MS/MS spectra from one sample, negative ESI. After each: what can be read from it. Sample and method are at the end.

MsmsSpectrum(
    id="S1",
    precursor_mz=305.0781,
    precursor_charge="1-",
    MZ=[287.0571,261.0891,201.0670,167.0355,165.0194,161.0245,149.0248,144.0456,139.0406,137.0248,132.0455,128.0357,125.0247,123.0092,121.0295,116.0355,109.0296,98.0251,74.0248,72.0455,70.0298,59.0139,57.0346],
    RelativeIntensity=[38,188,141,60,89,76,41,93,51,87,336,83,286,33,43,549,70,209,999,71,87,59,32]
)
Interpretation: The ion is C14H13N2O6-. CE 27.5.
Annotated peaks: 59.0139 C2H3O2- | 70.0298 C3H4NO- | 72.0455 C3H6NO- | 74.0248 C2H4NO2- | 98.0251 C4H4NO2- | 109.0296 C6H5O2- (C8H8N2O4 lost) | 116.0355 C4H6NO3- (C10H7NO3 lost) | 121.0295 C7H5O2- (C7H8N2O4 lost) | 125.0247 C6H5O3- (C8H8N2O3 lost) | 128.0357 C5H6NO3- (C9H7NO3 lost) | 132.0455 C8H6NO- (C6H7NO5 lost) | 137.0248 C7H5O3- (C7H8N2O3 lost) | 139.0406 C7H7O3- (C7H6N2O3 lost) | 144.0456 C9H6NO- (C5H7NO5 lost) | 149.0248 C8H5O3- (C6H8N2O3 lost) | 161.0245 C9H5O3- (C5H8N2O3 lost) | 165.0194 C8H5O4- (C6H8N2O2 lost) | 167.0355 C8H7O4- (C6H6N2O2 lost) | 201.0670 C11H9N2O2- (C3H4O4 lost) | 261.0891 C13H13N2O4- (CO2 lost)

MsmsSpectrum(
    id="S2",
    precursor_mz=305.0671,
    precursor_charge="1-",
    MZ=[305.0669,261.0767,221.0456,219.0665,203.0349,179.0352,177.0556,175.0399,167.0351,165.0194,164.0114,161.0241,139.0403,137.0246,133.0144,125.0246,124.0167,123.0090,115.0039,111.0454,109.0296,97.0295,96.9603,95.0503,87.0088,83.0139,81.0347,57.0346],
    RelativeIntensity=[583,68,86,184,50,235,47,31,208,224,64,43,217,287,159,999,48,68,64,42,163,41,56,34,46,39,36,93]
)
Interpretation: Putatively Epigallocatechin (C15H14O7, [M-H]-): O1c2cc(O)cc(O)c2CC(O)C1c1cc(O)c(O)c(O)c1. Compound class: Flavonoids. CE 27.5.
Annotated peaks: 57.0346 C3H5O- | 81.0347 C5H5O- | 83.0139 C4H3O2- | 95.0503 C6H7O- | 97.0295 C5H5O2- | 109.0296 C6H5O2- (C9H8O5 lost) | 111.0454 C6H7O2- (C9H6O5 lost) | 125.0246 C6H5O3- from *c1cc(O)c(O)c(O)c1 | 137.0246 C7H5O3- (C8H8O4 lost) | 139.0403 C7H7O3- (C8H6O4 lost) | 161.0241 C9H5O3- (C6H8O4 lost) | 165.0194 C8H5O4- (C7H8O3 lost) | 167.0351 C8H7O4- (C7H6O3 lost) | 175.0399 C10H7O3- (C5H6O4 lost) | 177.0556 C10H9O3- (C5H4O4 lost) | 179.0352 C9H7O4- from *C1Oc2cc(O)cc(O)c2CC1O | 203.0349 C11H7O4- (C4H6O3 lost) | 219.0665 C12H11O4- (C3H2O3 lost) | 221.0456 C11H9O5- (C4H4O2 lost) | 261.0767 C14H13O5- (CO2 lost) | 305.0669 C15H13O7- precursor

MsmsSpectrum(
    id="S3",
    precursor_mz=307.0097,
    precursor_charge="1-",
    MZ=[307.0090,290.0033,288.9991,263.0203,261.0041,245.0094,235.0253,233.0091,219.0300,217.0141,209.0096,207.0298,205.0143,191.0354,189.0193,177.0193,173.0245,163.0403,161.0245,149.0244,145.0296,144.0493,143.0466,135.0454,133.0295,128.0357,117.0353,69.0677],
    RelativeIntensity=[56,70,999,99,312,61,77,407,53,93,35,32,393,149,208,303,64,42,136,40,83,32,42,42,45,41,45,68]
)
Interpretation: The ion is C13H7O9-. CE 27.5.
Annotated peaks: 145.0296 C9H5O2- (C4H2O7 lost) | 161.0245 C9H5O3- (C4H2O6 lost) | 177.0193 C9H5O4- (C4H2O5 lost) | 191.0354 C10H7O4- (C3O5 lost) | 219.0300 C11H7O5- (C2O4 lost) | 235.0253 C11H7O6- (C2O3 lost) | 263.0203 C12H7O7- (CO2 lost) | 307.0090 C13H7O9- precursor

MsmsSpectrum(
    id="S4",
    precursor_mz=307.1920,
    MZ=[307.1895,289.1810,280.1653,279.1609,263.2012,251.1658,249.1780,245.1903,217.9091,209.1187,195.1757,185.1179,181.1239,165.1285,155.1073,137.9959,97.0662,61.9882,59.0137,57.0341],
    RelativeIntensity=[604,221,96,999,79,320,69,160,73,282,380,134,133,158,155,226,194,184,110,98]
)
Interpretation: Unknown. CE 27.5.

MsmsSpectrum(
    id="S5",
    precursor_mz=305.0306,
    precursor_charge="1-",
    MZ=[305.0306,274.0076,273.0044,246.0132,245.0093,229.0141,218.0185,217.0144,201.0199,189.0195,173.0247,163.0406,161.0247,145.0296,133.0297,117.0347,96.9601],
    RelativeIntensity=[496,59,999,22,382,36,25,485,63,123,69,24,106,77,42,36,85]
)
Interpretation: The ion is C14H9O8-. CE 27.5.
Annotated peaks: 133.0297 C8H5O2- (C6H4O6 lost) | 145.0296 C9H5O2- (C5H4O6 lost) | 161.0247 C9H5O3- (C5H4O5 lost) | 305.0306 C14H9O8- precursor

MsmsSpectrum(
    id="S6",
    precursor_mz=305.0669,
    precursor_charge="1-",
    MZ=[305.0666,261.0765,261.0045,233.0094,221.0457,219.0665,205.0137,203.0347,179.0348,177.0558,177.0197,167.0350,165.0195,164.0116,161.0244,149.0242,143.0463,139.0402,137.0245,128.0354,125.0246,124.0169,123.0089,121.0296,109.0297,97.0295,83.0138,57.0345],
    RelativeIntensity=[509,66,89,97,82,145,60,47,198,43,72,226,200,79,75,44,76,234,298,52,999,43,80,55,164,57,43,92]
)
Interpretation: Neutral formula C15H14O7 ([M-H]-); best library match Epigallocatechin, SMILES c1(O)cc(O)cc2c1CC(O)C(c1cc(O)c(O)c(O)c1)O2. (Phenylpropanoids and polyketides / Flavonoids). CE 27.5.
Annotated peaks: 57.0345 C3H5O- | 83.0138 C4H3O2- | 97.0295 C5H5O2- | 109.0297 C6H5O2- (C9H8O5 lost) | 121.0296 C7H5O2- (C8H8O5 lost) | 125.0246 C6H5O3- from *c1cc(O)c(O)c(O)c1 | 137.0245 C7H5O3- (C8H8O4 lost) | 139.0402 C7H7O3- (C8H6O4 lost) | 149.0242 C8H5O3- (C7H8O4 lost) | 161.0244 C9H5O3- (C6H8O4 lost) | 165.0195 C8H5O4- (C7H8O3 lost) | 167.0350 C8H7O4- (C7H6O3 lost) | 177.0197 C9H5O4- (C6H8O3 lost) | 177.0558 C10H9O3- (C5H4O4 lost) | 179.0348 C9H7O4- from *C1Oc2cc(O)cc(O)c2CC1O | 203.0347 C11H7O4- (C4H6O3 lost) | 219.0665 C12H11O4- (C3H2O3 lost) | 221.0457 C11H9O5- (C4H4O2 lost) | 261.0765 C14H13O5- (CO2 lost) | 305.0666 C15H13O7- precursor

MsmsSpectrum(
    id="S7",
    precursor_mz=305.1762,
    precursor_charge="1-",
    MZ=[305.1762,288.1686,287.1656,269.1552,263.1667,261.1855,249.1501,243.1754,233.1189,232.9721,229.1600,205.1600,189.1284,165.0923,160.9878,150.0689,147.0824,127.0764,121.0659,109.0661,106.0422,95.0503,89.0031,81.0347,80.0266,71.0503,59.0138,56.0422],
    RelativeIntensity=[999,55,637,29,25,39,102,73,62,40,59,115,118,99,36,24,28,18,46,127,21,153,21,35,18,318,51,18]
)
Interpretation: C18H25O4-; most likely C18H26O4 as [M-H]-. No structure assigned. CE 27.5.
Ranked candidates for C18H26O4 [M-H]-: 9% CCC(O)C=CC1C(=O)C=CC1CC=CCCCCC(=O)O | 5% CCC(=O)C=CC1=C(CCCCCCCC(=O)O)C(=O)CC1 (in silico) | 86% something else
Annotated peaks: 59.0138 C2H3O2- | 71.0503 C4H7O- | 81.0347 C5H5O- | 95.0503 C6H7O- | 109.0661 C7H9O- (C11H16O3 lost) | 121.0659 C8H9O- (C10H16O3 lost) | 147.0824 C10H11O- (C8H14O3 lost) | 165.0923 C10H13O2- (C8H12O2 lost) | 189.1284 C13H17O- (C5H8O3 lost) | 205.1600 C14H21O- (C4H4O3 lost) | 229.1600 C16H21O- (C2H4O3 lost) | 233.1189 C14H17O3- (C4H8O lost) | 243.1754 C17H23O- (CH2O3 lost) | 249.1501 C15H21O3- (C3H4O lost) | 261.1855 C17H25O2- (CO2 lost) | 269.1552 C18H21O2- (2 H2O lost) | 287.1656 C18H23O3- (H2O lost) | 305.1762 C18H25O4- precursor

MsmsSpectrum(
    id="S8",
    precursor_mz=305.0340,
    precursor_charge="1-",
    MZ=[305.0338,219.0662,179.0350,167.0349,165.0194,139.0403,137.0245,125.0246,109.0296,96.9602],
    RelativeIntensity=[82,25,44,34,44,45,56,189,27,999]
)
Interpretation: C11H13O8S-; most likely C11H14O8S as [M-H]-. No structure assigned. CE 27.5.
Annotated peaks: 96.9602 HO4S- | 125.0246 C6H5O3- (C5H8O5S lost) | 137.0245 C7H5O3- (C4H8O5S lost) | 139.0403 C7H7O3- (C4H6O5S lost) | 165.0194 C8H5O4- (C3H8O4S lost) | 179.0350 C9H7O4- (C2H6O4S lost) | 305.0338 C11H13O8S- precursor

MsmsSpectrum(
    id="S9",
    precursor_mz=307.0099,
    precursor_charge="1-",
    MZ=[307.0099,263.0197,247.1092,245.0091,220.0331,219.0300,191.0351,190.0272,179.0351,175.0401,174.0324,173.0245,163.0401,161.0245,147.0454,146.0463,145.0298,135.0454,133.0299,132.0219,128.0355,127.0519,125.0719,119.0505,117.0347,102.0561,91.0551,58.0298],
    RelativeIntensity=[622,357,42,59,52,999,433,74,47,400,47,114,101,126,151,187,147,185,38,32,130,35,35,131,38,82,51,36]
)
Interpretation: The ion is C13H7O9-. CE 27.5.
Annotated peaks: 145.0298 C9H5O2- (C4H2O7 lost) | 161.0245 C9H5O3- (C4H2O6 lost) | 175.0401 C10H7O3- (C3O6 lost) | 191.0351 C10H7O4- (C3O5 lost) | 219.0300 C11H7O5- (C2O4 lost) | 263.0197 C12H7O7- (CO2 lost) | 307.0099 C13H7O9- precursor

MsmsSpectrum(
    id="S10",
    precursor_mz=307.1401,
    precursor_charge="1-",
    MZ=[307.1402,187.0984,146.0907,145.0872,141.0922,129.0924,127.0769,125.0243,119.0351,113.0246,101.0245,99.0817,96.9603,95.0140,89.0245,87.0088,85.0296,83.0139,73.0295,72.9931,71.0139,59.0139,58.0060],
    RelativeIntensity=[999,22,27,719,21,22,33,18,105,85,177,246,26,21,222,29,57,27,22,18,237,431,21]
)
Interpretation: C13H23O8-; most likely C13H24O8 as [M-H]-. No structure assigned. Likely class: Fatty Acyls. CE 27.5.
Annotated peaks: 59.0139 C2H3O2- | 71.0139 C3H3O2- | 85.0296 C4H5O2- | 87.0088 C3H3O3- | 89.0245 C3H5O3- | 99.0817 C6H11O- | 101.0245 C4H5O3- | 113.0246 C5H5O3- (C8H18O5 lost) | 119.0351 C4H7O4- (C9H16O4 lost) | 127.0769 C7H11O2- (C6H12O6 lost) | 145.0872 C7H13O3- (C6H10O5 lost) | 307.1402 C13H23O8- precursor

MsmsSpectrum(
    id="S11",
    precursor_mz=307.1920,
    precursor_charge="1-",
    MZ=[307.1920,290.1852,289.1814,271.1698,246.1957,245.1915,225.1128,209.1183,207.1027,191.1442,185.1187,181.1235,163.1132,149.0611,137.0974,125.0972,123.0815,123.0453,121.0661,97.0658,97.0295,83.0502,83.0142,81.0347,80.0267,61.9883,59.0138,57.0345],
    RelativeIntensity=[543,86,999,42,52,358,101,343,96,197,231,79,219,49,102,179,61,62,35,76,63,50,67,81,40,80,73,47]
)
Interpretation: C18H27O4-; most likely C18H28O4 as [M-H]-. No structure assigned. CE 27.5.
Annotated peaks: 57.0345 C3H5O- | 59.0138 C2H3O2- | 81.0347 C5H5O- | 83.0142 C4H3O2- | 83.0502 C5H7O- | 97.0295 C5H5O2- | 97.0658 C6H9O- | 123.0453 C7H7O2- (C11H20O2 lost) | 123.0815 C8H11O- (C10H16O3 lost) | 125.0972 C8H13O- (C10H14O3 lost) | 137.0974 C9H13O- (C9H14O3 lost) | 149.0611 C9H9O2- (C9H18O2 lost) | 163.1132 C11H15O- (C7H12O3 lost) | 181.1235 C11H17O2- (C7H10O2 lost) | 185.1187 C10H17O3- (C8H10O lost) | 191.1442 C13H19O- (C5H8O3 lost) | 207.1027 C12H15O3- (C6H12O lost) | 209.1183 C12H17O3- (C6H10O lost) | 225.1128 C12H17O4- (C6H10 lost) | 245.1915 C17H25O- (CH2O3 lost) | 271.1698 C18H23O2- (2 H2O lost) | 289.1814 C18H25O3- (H2O lost) | 307.1920 C18H27O4- precursor

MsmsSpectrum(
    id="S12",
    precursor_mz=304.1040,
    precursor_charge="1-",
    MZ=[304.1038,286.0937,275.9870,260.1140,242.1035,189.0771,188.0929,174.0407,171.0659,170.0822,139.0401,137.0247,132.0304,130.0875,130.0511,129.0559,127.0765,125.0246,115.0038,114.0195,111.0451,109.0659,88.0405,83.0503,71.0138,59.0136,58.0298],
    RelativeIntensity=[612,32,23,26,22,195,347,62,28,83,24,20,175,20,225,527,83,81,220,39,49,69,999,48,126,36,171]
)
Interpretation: The ion is C12H18NO8-. Likely class: Carboxylic acids and derivatives. CE 27.5.
Annotated peaks: 58.0298 C2H4NO- | 71.0138 C3H3O2- | 83.0503 C5H7O- | 88.0405 C3H6NO2- | 109.0659 C7H9O- (C5H9NO7 lost) | 111.0451 C6H7O2- (C6H11NO6 lost) | 115.0038 C4H3O4- (C8H15NO4 lost) | 125.0246 C6H5O3- (C6H13NO5 lost) | 127.0765 C7H11O2- (C5H7NO6 lost) | 129.0559 C6H9O3- (C6H9NO5 lost) | 130.0511 C5H8NO3- (C7H10O5 lost) | 132.0304 C4H6NO4- (C8H12O4 lost) | 170.0822 C8H12NO3- (C4H6O5 lost) | 174.0407 C6H8NO5- (C6H10O3 lost) | 188.0929 C8H14NO4- (C4H4O4 lost) | 189.0771 C8H13O5- (C4H5NO3 lost) | 304.1038 C12H18NO8- precursor

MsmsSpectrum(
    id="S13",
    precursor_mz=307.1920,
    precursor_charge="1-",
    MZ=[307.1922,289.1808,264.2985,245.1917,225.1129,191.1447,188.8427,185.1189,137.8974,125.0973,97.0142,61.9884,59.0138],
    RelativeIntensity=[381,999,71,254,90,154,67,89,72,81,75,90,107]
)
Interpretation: C18H27O4-; most likely C18H28O4 as [M-H]-. No structure assigned. CE 27.5.
Annotated peaks: 59.0138 C2H3O2- | 125.0973 C8H13O- (C10H14O3 lost) | 185.1189 C10H17O3- (C8H10O lost) | 191.1447 C13H19O- (C5H8O3 lost) | 225.1129 C12H17O4- (C6H10 lost) | 245.1917 C17H25O- (CH2O3 lost) | 289.1808 C18H25O3- (H2O lost) | 307.1922 C18H27O4- precursor

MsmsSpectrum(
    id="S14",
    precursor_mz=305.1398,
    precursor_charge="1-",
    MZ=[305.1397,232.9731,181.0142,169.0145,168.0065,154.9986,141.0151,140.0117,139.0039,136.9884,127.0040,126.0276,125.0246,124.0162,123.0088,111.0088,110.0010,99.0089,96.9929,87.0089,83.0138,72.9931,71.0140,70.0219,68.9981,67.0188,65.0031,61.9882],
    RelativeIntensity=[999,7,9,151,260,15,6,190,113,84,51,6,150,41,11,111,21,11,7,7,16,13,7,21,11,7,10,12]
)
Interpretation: C17H21O5-; most likely C17H22O5 as [M-H]-. No structure assigned. Likely class: Benzene and substituted derivatives. CE 27.5.
Ranked candidates for C17H22O5 [M-H]-: 8% CC1(C)C2CCC1(C)C(OC(=O)c1cc(O)c(O)c(O)c1)C2 | 5% CC12CCC(C1)C(C)(C)C2OC(=O)c1cc(O)c(O)c(O)c1 | 87% something else
Annotated peaks: 68.9981 C3HO2- | 72.9931 C2HO3- | 83.0138 C4H3O2- | 99.0089 C4H3O3- | 111.0088 C5H3O3- (C12H18O2 lost) | 124.0162 C6H4O3-• | 125.0246 C6H5O3- (C11H16O2 lost) | 127.0040 C5H3O4- (C12H18O lost) | 140.0117 C6H4O4-• | 168.0065 C7H4O5-• | 169.0145 C7H5O5- (C10H16 lost) | 305.1397 C17H21O5- precursor

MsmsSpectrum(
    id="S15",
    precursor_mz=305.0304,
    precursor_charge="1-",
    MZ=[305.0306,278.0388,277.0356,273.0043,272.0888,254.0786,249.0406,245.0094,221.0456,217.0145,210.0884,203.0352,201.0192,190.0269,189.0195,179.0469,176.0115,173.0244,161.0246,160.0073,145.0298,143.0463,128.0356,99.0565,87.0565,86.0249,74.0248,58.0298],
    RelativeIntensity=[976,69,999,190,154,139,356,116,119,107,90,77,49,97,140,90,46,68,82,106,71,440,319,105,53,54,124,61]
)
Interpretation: The ion is C14H9O8-. CE 27.5.
Annotated peaks: 145.0298 C9H5O2- (C5H4O6 lost) | 161.0246 C9H5O3- (C5H4O5 lost) | 203.0352 C11H7O4- (C3H2O4 lost) | 221.0456 C11H9O5- (C3O3 lost) | 249.0406 C12H9O6- (C2O2 lost) | 277.0356 C13H9O7- (CO lost) | 305.0306 C14H9O8- precursor

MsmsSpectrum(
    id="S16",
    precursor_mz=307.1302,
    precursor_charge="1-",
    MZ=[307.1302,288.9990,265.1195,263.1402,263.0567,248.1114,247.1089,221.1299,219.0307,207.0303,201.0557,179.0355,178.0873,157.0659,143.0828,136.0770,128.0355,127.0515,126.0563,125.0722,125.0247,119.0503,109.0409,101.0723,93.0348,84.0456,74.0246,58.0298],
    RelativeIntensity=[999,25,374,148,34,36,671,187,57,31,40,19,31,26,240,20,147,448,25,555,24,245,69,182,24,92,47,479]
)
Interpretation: The ion is C15H19N2O5-. CE 27.5.
Annotated peaks: 58.0298 C2H4NO- | 74.0246 C2H4NO2- | 84.0456 C4H6NO- | 101.0723 C4H9N2O- | 109.0409 C5H5N2O- (C10H14O4 lost) | 119.0503 C8H7O- (C7H12N2O4 lost) | 125.0722 C6H9N2O- (C9H10O4 lost) | 127.0515 C5H7N2O2- (C10H12O3 lost) | 128.0355 C5H6NO3- (C10H13NO2 lost) | 143.0828 C6H11N2O2- (C9H8O3 lost) | 178.0873 C10H12NO2- (C5H7NO3 lost) | 201.0557 C12H9O3- (C3H10N2O2 lost) | 207.0303 C10H7O5- (C5H12N2 lost) | 219.0307 C11H7O5- (C4H12N2 lost) | 221.1299 C12H17N2O2- (C3H2O3 lost) | 247.1089 C13H15N2O3- (C2H4O2 lost) | 263.1402 C14H19N2O3- (CO2 lost) | 265.1195 C13H17N2O4- (C2H2O lost) | 307.1302 C15H19N2O5- precursor

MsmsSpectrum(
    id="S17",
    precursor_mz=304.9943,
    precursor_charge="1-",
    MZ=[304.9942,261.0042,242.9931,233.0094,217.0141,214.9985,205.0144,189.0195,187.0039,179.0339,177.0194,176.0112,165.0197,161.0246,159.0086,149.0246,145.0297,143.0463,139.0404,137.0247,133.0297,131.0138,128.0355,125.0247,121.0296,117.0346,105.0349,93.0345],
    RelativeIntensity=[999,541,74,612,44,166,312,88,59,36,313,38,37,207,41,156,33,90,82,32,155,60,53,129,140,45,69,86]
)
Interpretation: C13H5O9-; most likely C13H6O9 as [M-H]-. No structure assigned. CE 27.5.

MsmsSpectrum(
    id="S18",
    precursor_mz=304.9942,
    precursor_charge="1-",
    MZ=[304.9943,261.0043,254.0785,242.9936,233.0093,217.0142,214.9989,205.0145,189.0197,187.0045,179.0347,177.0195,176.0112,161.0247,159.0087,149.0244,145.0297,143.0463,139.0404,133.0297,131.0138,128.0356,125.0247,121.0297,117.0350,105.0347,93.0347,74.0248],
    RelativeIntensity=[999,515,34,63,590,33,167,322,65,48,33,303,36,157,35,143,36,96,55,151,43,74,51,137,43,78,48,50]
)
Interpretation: C13H5O9-; most likely C13H6O9 as [M-H]-. No structure assigned. CE 27.5.

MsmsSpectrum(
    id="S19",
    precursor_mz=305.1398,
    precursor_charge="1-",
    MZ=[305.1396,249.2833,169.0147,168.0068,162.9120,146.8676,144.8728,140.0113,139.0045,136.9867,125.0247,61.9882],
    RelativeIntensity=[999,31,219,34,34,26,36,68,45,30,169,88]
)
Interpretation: The ion is C17H21O5-. CE 27.5.
Annotated peaks: 125.0247 C6H5O3- (C11H16O2 lost) | 140.0113 C6H4O4-• | 168.0068 C7H4O5-• | 169.0147 C7H5O5- (C10H16 lost) | 305.1396 C17H21O5- precursor

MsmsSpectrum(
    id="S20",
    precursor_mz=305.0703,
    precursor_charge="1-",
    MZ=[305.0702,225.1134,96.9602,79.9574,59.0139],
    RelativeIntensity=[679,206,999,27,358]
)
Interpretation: The ion is C12H17O7S-. CE 27.5.
Annotated peaks: 59.0139 C2H3O2- | 96.9602 HO4S- | 225.1134 C12H17O4- (SO3 lost) | 305.0702 C12H17O7S- precursor

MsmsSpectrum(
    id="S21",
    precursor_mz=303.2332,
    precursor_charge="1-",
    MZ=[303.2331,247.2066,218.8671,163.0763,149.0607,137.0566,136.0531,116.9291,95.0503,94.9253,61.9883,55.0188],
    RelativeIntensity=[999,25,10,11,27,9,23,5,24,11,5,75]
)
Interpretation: The ion is C20H31O2-. Likely class: Phenols. CE 27.5.
Annotated peaks: 55.0188 C3H3O- | 95.0503 C6H7O- | 136.0531 C8H8O2-• | 149.0607 C9H9O2- (C11H22 lost) | 163.0763 C10H11O2- (C10H20 lost) | 247.2066 C17H27O- (C3H4O lost) | 303.2331 C20H31O2- precursor

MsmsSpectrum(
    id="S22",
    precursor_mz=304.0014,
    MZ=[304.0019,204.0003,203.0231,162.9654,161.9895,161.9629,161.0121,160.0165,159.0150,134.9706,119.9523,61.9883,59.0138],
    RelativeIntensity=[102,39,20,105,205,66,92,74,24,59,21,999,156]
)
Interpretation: Unassigned. CE 27.5.

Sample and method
Organism listed for the study: Persicaria chinensis
Acquired on: Q Exactive
Data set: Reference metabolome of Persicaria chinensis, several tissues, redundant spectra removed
